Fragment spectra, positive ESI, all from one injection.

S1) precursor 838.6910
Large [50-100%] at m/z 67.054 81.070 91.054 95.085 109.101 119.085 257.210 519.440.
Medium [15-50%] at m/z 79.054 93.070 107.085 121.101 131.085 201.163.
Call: Ion formula C53H92NO6+; adduct and structure open. Collision energy 27.5.
Assigned peaks: 67.054 C5H7+; 79.054 C6H7+; 81.070 C6H9+; 91.054 C7H7+; 93.070 C7H9+; 95.085 C7H11+; 107.085 C8H11+; 109.101 C8H13+; 119.085 C9H11+; 131.085 C10H11+; 201.163 C15H21+; 257.210 C15H29O3+; 519.440 C33H59O4+

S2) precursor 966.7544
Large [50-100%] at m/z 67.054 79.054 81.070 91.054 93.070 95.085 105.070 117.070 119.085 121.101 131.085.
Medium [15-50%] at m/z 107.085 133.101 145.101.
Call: Likely formula C63H96O6 ([M+NH4]+, ion C63H100NO6+). Collision energy 27.5.
Assigned peaks: 67.054 C5H7+; 79.054 C6H7+; 81.070 C6H9+; 91.054 C7H7+; 93.070 C7H9+; 95.085 C7H11+; 105.070 C8H9+; 107.085 C8H11+; 117.070 C9H9+; 119.085 C9H11+; 131.085 C10H11+; 133.101 C10H13+; 145.101 C11H13+

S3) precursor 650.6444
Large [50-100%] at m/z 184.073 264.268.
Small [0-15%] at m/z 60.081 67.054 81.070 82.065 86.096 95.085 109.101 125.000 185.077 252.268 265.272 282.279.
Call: Lipid: Cer 18:1;O2/24:0 (C42H83NO3, [M+H]+). Collision energy 27.5.
Assigned peaks: 67.054 C5H7+; 81.070 C6H9+; 95.085 C7H11+; 252.268 C17H34N+; 264.268 C18H34N+; 282.279 C18H36NO+

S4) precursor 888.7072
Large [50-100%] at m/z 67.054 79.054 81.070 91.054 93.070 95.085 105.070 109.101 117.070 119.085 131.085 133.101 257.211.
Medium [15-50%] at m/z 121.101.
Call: Likely formula C57H90O6 ([M+NH4]+, ion C57H94NO6+). Class: Glycerolipids. Collision energy 27.5.
Assigned peaks: 67.054 C5H7+; 79.054 C6H7+; 81.070 C6H9+; 91.054 C7H7+; 93.070 C7H9+; 95.085 C7H11+; 105.070 C8H9+; 109.101 C8H13+; 117.070 C9H9+; 119.085 C9H11+; 131.085 C10H11+; 133.101 C10H13+; 257.211 C15H29O3+

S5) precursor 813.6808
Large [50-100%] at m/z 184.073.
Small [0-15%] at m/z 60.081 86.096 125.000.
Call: Lipid: SM 42:2;O2 (C47H93N2O6P, [M+H]+). Collision energy 27.5.
Assigned peaks: 86.096 C5H12N+; 125.000 C2H6O4P+

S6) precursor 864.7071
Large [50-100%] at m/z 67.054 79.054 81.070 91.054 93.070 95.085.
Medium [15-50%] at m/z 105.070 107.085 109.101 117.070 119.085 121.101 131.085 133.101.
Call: Ion formula C55H94NO6+; adduct and structure open. Class: Glycerolipids. Collision energy 27.5.
Assigned peaks: 67.054 C5H7+; 79.054 C6H7+; 81.070 C6H9+; 91.054 C7H7+; 93.070 C7H9+; 95.085 C7H11+; 105.070 C8H9+; 107.085 C8H11+; 109.101 C8H13+; 117.070 C9H9+; 119.085 C9H11+; 131.085 C10H11+; 133.101 C10H13+

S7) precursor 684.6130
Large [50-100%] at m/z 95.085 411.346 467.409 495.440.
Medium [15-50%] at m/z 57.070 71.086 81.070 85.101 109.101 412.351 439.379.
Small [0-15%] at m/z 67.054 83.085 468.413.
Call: triacylglycerol; TG 38:0; C41H78O6; [M+NH4]+. Only the total of carbons and double bonds is known. Collision energy 27.5.
Assigned peaks: 57.070 C4H9+; 67.054 C5H7+; 71.086 C5H11+; 81.070 C6H9+; 83.085 C6H11+; 85.101 C6H13+; 95.085 C7H11+; 109.101 C8H13+; 411.346 C25H47O4+; 467.409 C29H55O4+; 495.440 C31H59O4+

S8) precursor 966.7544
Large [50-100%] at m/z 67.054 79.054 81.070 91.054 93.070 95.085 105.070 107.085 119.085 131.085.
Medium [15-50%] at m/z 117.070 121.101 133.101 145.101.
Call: Likely formula C63H96O6 ([M+NH4]+, ion C63H100NO6+). Class: Glycerolipids. Collision energy 27.5.
Assigned peaks: 67.054 C5H7+; 79.054 C6H7+; 81.070 C6H9+; 91.054 C7H7+; 93.070 C7H9+; 95.085 C7H11+; 105.070 C8H9+; 107.085 C8H11+; 117.070 C9H9+; 119.085 C9H11+; 131.085 C10H11+; 133.101 C10H13+; 145.101 C11H13+

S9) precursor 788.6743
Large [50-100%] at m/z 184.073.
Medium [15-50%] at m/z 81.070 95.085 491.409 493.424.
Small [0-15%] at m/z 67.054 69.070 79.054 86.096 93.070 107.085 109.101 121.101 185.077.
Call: Formula only (level 4): ion C49H90NO6+; adduct uncertain. Collision energy 27.5.
Assigned peaks: 67.054 C5H7+; 69.070 C5H9+; 79.054 C6H7+; 81.070 C6H9+; 86.096 C5H12N+; 93.070 C7H9+; 95.085 C7H11+; 107.085 C8H11+; 109.101 C8H13+; 491.409 C31H55O4+; 493.424 C31H57O4+

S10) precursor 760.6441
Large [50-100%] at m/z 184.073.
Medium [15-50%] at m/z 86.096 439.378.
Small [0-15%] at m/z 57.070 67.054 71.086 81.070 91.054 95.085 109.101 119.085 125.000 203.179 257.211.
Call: Precursor ion composition C47H86NO6+; no structure assigned. Collision energy 27.5.
Assigned peaks: 57.070 C4H9+; 67.054 C5H7+; 71.086 C5H11+; 81.070 C6H9+; 86.096 C5H12N+; 91.054 C7H7+; 95.085 C7H11+; 109.101 C8H13+; 119.085 C9H11+; 203.179 C15H23+; 257.211 C15H29O3+; 439.378 C27H51O4+

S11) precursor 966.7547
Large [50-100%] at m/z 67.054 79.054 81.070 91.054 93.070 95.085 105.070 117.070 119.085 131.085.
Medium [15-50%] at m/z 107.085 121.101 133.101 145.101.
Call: Likely formula C63H96O6 ([M+NH4]+, ion C63H100NO6+). Collision energy 27.5.
Assigned peaks: 67.054 C5H7+; 79.054 C6H7+; 81.070 C6H9+; 91.054 C7H7+; 93.070 C7H9+; 95.085 C7H11+; 105.070 C8H9+; 107.085 C8H11+; 117.070 C9H9+; 119.085 C9H11+; 131.085 C10H11+; 133.101 C10H13+; 145.101 C11H13+

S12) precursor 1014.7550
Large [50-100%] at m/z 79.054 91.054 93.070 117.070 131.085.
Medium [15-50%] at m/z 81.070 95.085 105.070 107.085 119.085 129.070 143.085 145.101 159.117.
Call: Ion formula C67H100NO6+; adduct and structure open. Class: Glycerolipids. Collision energy 27.5.
Assigned peaks: 79.054 C6H7+; 81.070 C6H9+; 91.054 C7H7+; 93.070 C7H9+; 95.085 C7H11+; 105.070 C8H9+; 107.085 C8H11+; 117.070 C9H9+; 119.085 C9H11+; 129.070 C10H9+; 131.085 C10H11+; 143.085 C11H11+; 145.101 C11H13+; 159.117 C12H15+

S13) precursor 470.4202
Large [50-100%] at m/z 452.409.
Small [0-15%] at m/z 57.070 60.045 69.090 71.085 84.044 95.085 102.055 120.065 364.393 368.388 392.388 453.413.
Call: Likely formula C28H55NO4 ([M+H]+, ion C28H56NO4+). Class: Carboxylic acids and derivatives. Collision energy 27.5.
Assigned peaks: 60.045 C2H6NO+; 102.055 C4H8NO2+; 120.065 C4H10NO3+; 368.388 C24H50NO+; 392.388 C26H50NO+ loss of C2H6O3; 452.409 C28H54NO3+ loss of H2O
Possible structures for C28H55NO4 [M+H]+ (probability): 20% CCCCCCCCCCCCCCCCCCCCCCCC(=O)NC(CO)C(=O)OC (in silico); 80% something else

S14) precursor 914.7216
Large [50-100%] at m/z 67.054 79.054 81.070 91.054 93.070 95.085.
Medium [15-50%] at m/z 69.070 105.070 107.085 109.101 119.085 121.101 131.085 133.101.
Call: Ion formula C59H96NO6+; adduct and structure open. Class: Glycerolipids. Collision energy 27.5.
Assigned peaks: 67.054 C5H7+; 69.070 C5H9+; 79.054 C6H7+; 81.070 C6H9+; 91.054 C7H7+; 93.070 C7H9+; 95.085 C7H11+; 105.070 C8H9+; 107.085 C8H11+; 109.101 C8H13+; 119.085 C9H11+; 131.085 C10H11+; 133.101 C10H13+

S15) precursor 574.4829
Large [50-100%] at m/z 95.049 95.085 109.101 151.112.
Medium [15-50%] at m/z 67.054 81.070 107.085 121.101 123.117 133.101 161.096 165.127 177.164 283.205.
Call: Likely formula C36H60O4 ([M+NH4]+, ion C36H64NO4+). Collision energy 27.5.
Assigned peaks: 67.054 C5H7+; 81.070 C6H9+; 95.049 C6H7O+; 95.085 C7H11+; 107.085 C8H11+; 109.101 C8H13+; 133.101 C10H13+; 151.112 C10H15O+; 161.096 C11H13O+; 165.127 C11H17O+; 177.164 C13H21+; 283.205 C20H27O+

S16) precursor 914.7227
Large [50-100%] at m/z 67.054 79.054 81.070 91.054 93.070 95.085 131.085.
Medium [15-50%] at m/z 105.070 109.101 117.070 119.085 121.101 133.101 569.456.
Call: Ion formula probably C59H96NO6+. Collision energy 27.5.
Assigned peaks: 67.054 C5H7+; 79.054 C6H7+; 81.070 C6H9+; 91.054 C7H7+; 93.070 C7H9+; 95.085 C7H11+; 105.070 C8H9+; 109.101 C8H13+; 117.070 C9H9+; 119.085 C9H11+; 131.085 C10H11+; 133.101 C10H13+; 569.456 C37H61O4+

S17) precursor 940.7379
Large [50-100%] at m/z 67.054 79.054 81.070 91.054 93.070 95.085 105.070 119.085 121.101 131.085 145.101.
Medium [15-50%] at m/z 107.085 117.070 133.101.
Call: Ion formula C61H98NO6+; adduct and structure open. Class: Glycerolipids. Collision energy 27.5.
Assigned peaks: 67.054 C5H7+; 79.054 C6H7+; 81.070 C6H9+; 91.054 C7H7+; 93.070 C7H9+; 95.085 C7H11+; 105.070 C8H9+; 107.085 C8H11+; 117.070 C9H9+; 119.085 C9H11+; 131.085 C10H11+; 133.101 C10H13+; 145.101 C11H13+

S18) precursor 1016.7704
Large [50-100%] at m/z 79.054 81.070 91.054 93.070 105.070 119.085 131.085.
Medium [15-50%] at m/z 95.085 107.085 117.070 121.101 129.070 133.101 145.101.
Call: Likely formula C67H98O6 ([M+NH4]+, ion C67H102NO6+). Class: Glycerolipids. Collision energy 27.5.
Assigned peaks: 79.054 C6H7+; 81.070 C6H9+; 91.054 C7H7+; 93.070 C7H9+; 95.085 C7H11+; 105.070 C8H9+; 107.085 C8H11+; 117.070 C9H9+; 119.085 C9H11+; 129.070 C10H9+; 131.085 C10H11+; 133.101 C10H13+; 145.101 C11H13+

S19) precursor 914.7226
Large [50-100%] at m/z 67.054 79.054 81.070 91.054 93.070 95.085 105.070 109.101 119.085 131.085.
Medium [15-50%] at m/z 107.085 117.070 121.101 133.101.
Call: Ion formula C59H96NO6+; adduct and structure open. Class: Glycerolipids. Collision energy 27.5.
Assigned peaks: 67.054 C5H7+; 79.054 C6H7+; 81.070 C6H9+; 91.054 C7H7+; 93.070 C7H9+; 95.085 C7H11+; 105.070 C8H9+; 107.085 C8H11+; 109.101 C8H13+; 117.070 C9H9+; 119.085 C9H11+; 131.085 C10H11+; 133.101 C10H13+

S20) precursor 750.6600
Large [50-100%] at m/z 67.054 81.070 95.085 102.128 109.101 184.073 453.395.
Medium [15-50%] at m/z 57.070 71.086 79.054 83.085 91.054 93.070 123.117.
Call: Precursor ion composition C46H88NO6+; no structure assigned. Collision energy 27.5.
Assigned peaks: 57.070 C4H9+; 67.054 C5H7+; 71.086 C5H11+; 79.054 C6H7+; 81.070 C6H9+; 83.085 C6H11+; 91.054 C7H7+; 93.070 C7H9+; 95.085 C7H11+; 109.101 C8H13+

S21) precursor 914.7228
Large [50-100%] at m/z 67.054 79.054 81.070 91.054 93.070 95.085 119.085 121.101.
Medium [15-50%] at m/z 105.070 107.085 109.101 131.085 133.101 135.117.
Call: Ion formula C59H96NO6+; adduct and structure open. Class: Glycerolipids. Collision energy 27.5.
Assigned peaks: 67.054 C5H7+; 79.054 C6H7+; 81.070 C6H9+; 91.054 C7H7+; 93.070 C7H9+; 95.085 C7H11+; 105.070 C8H9+; 107.085 C8H11+; 109.101 C8H13+; 119.085 C9H11+; 131.085 C10H11+; 133.101 C10H13+; 135.117 C10H15+

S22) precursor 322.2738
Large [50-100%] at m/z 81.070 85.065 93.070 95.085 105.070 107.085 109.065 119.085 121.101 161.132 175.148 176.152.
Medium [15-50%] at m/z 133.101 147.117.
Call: Ion formula C20H36NO2+; adduct and structure open. Collision energy 27.5.
Assigned peaks: 81.070 C6H9+; 85.065 C5H9O+; 93.070 C7H9+; 95.085 C7H11+; 105.070 C8H9+; 107.085 C8H11+; 109.065 C7H9O+; 119.085 C9H11+; 133.101 C10H13+; 147.117 C11H15+; 161.132 C12H17+; 175.148 C13H19+
Possible structures (probability): 8% mestanolone, CC12CCC(=O)CC1CCC1C2CCC2(C)C1CCC2(C)O as [M+NH4]+; 8% rosiptor, C=C1CCC2C(CN)C(C3(C)CCC(O)CC3CO)CCC12C as [M+H]+; 84% something else

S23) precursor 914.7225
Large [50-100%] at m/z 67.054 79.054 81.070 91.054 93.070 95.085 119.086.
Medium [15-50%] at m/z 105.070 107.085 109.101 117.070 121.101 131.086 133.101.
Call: Ion formula C59H96NO6+; adduct and structure open. Class: Glycerolipids. Collision energy 27.5.
Assigned peaks: 67.054 C5H7+; 79.054 C6H7+; 81.070 C6H9+; 91.054 C7H7+; 93.070 C7H9+; 95.085 C7H11+; 105.070 C8H9+; 107.085 C8H11+; 109.101 C8H13+; 117.070 C9H9+; 119.086 C9H11+; 131.086 C10H11+; 133.101 C10H13+

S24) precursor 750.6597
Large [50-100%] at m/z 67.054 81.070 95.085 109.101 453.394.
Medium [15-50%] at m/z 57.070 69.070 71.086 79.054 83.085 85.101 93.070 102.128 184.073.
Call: The ion is best explained as C46H88NO6+. Collision energy 27.5.
Assigned peaks: 57.070 C4H9+; 67.054 C5H7+; 69.070 C5H9+; 71.086 C5H11+; 79.054 C6H7+; 81.070 C6H9+; 83.085 C6H11+; 85.101 C6H13+; 93.070 C7H9+; 95.085 C7H11+; 109.101 C8H13+; 453.394 C28H53O4+

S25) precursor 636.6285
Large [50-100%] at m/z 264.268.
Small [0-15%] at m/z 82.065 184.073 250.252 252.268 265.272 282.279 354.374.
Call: Fragments are those of a ceramide. Mass fits Cer 18:1;O2/23:0, C41H81NO3, as [M+H]+. Collision energy 27.5.
Assigned peaks: 250.252 C17H32N+; 252.268 C17H34N+; 264.268 C18H34N+; 282.279 C18H36NO+

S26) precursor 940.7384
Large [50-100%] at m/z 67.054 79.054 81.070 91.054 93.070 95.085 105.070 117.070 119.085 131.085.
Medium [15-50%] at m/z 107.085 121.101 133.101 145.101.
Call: Ion formula probably C61H98NO6+. Collision energy 27.5.
Assigned peaks: 67.054 C5H7+; 79.054 C6H7+; 81.070 C6H9+; 91.054 C7H7+; 93.070 C7H9+; 95.085 C7H11+; 105.070 C8H9+; 107.085 C8H11+; 117.070 C9H9+; 119.085 C9H11+; 131.085 C10H11+; 133.101 C10H13+; 145.101 C11H13+

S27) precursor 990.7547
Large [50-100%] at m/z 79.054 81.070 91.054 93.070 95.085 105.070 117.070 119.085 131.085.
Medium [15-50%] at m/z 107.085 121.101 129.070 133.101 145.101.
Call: Ion formula C65H100NO6+; adduct and structure open. Class: Glycerolipids. Collision energy 27.5.
Assigned peaks: 79.054 C6H7+; 81.070 C6H9+; 91.054 C7H7+; 93.070 C7H9+; 95.085 C7H11+; 105.070 C8H9+; 107.085 C8H11+; 117.070 C9H9+; 119.085 C9H11+; 129.070 C10H9+; 131.085 C10H11+; 133.101 C10H13+; 145.101 C11H13+

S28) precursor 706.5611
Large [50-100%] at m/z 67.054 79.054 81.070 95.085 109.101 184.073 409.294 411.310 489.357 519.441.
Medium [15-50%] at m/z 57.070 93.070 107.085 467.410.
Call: Best formula C42H75NO7 as [M+H]+; not identified further. Collision energy 27.5.
Assigned peaks: 57.070 C4H9+; 67.054 C5H7+; 79.054 C6H7+; 81.070 C6H9+; 93.070 C7H9+; 95.085 C7H11+; 107.085 C8H11+; 109.101 C8H13+; 409.294 C24H41O5+; 411.310 C24H43O5+; 467.410 C29H55O4+; 489.357 C30H49O5+; 519.441 C33H59O4+

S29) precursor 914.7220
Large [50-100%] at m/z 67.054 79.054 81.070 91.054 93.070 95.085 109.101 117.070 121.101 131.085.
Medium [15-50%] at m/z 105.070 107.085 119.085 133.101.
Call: Ion formula C59H96NO6+; adduct and structure open. Class: Glycerolipids. Collision energy 27.5.
Assigned peaks: 67.054 C5H7+; 79.054 C6H7+; 81.070 C6H9+; 91.054 C7H7+; 93.070 C7H9+; 95.085 C7H11+; 105.070 C8H9+; 107.085 C8H11+; 109.101 C8H13+; 117.070 C9H9+; 119.085 C9H11+; 131.085 C10H11+; 133.101 C10H13+

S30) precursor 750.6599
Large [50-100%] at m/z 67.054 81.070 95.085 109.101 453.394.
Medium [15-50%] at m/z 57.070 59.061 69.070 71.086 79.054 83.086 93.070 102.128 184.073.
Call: Formula only (level 4): ion C46H88NO6+; adduct uncertain. Collision energy 27.5.
Assigned peaks: 57.070 C4H9+; 67.054 C5H7+; 69.070 C5H9+; 71.086 C5H11+; 79.054 C6H7+; 81.070 C6H9+; 83.086 C6H11+; 93.070 C7H9+; 95.085 C7H11+; 109.101 C8H13+; 453.394 C28H53O4+

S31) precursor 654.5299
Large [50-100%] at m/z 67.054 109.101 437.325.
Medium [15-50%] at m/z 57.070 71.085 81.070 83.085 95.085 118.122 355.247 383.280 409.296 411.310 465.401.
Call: Ion formula C38H72NO7+; adduct and structure open. Class: Glycerolipids. Collision energy 27.5.
Assigned peaks: 57.070 C4H9+; 67.054 C5H7+; 71.085 C5H11+; 81.070 C6H9+; 83.085 C6H11+; 95.085 C7H11+; 109.101 C8H13+; 355.247 C20H35O5+; 383.280 C22H39O5+; 411.310 C24H43O5+; 437.325 C26H45O5+

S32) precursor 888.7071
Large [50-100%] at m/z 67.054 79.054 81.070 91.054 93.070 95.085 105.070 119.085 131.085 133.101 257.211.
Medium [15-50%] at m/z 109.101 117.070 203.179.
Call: Likely formula C57H90O6 ([M+NH4]+, ion C57H94NO6+). Class: Glycerolipids. Collision energy 27.5.
Assigned peaks: 67.054 C5H7+; 79.054 C6H7+; 81.070 C6H9+; 91.054 C7H7+; 93.070 C7H9+; 95.085 C7H11+; 105.070 C8H9+; 109.101 C8H13+; 117.070 C9H9+; 119.085 C9H11+; 131.085 C10H11+; 133.101 C10H13+; 203.179 C15H23+; 257.211 C15H29O3+

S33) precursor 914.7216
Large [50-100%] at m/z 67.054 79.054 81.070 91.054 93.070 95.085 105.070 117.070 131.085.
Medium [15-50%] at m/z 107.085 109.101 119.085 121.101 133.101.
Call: Ion formula C59H96NO6+; adduct and structure open. Class: Glycerolipids. Collision energy 27.5.
Assigned peaks: 67.054 C5H7+; 79.054 C6H7+; 81.070 C6H9+; 91.054 C7H7+; 93.070 C7H9+; 95.085 C7H11+; 105.070 C8H9+; 107.085 C8H11+; 109.101 C8H13+; 117.070 C9H9+; 119.085 C9H11+; 131.085 C10H11+; 133.101 C10H13+
